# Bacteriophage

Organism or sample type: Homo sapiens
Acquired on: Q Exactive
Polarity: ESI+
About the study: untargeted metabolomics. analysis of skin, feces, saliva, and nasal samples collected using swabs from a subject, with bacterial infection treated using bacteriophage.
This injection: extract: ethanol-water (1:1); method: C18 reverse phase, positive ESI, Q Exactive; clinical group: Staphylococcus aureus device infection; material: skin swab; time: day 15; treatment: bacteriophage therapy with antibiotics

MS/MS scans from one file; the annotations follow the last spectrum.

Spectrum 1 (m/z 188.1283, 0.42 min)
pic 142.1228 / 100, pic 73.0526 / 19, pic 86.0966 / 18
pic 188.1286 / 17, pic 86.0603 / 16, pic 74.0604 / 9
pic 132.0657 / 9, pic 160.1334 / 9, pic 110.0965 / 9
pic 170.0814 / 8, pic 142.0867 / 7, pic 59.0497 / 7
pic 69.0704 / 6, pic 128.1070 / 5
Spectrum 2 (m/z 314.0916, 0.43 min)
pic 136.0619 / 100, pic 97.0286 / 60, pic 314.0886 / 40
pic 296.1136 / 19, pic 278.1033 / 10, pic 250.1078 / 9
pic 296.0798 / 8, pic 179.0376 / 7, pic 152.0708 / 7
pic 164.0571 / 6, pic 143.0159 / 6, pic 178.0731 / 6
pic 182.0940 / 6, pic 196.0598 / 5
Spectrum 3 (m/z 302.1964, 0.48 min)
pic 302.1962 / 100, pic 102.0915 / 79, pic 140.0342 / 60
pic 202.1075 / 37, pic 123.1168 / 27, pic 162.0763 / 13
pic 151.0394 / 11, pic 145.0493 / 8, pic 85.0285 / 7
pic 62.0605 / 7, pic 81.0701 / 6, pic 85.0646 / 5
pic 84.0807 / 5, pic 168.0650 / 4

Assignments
1 (188.1283): Ion formula C9H18NO3+; adduct and structure open. Class: Carboxylic acids and derivatives.
Candidates for C9H19NO4 [M+H-H2O]+, with the chance of each: CC(C)CC(NC(C)C(O)O)C(=O)O: 0.15; CCC(C)C(NC(C)C(O)O)C(=O)O: 0.03; other: 0.82
2 (314.0916): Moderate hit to 5'-Deoxy-5'-(methylsulfinyl)adenosine, CS(=O)CC1OC(n2cnc3c(N)ncnc32)C(O)C1O; C11H15N5O4S as [M+H]+. The formula is firmer than the structure. Class: 5'-deoxyribonucleosides.
3 (302.1964): Likely formula C15H27NO5 ([M+H]+, ion C15H28NO5+).
Candidates for C15H27NO5 [M+H]+, with the chance of each: CC1(C)CC(O)CC(C)(C)N1CCOC(=O)CCC(=O)O: 0.30; CC1(C)CC(OC(=O)CCC(=O)O)CC(C)(C)N1CCO: 0.30; other: 0.40
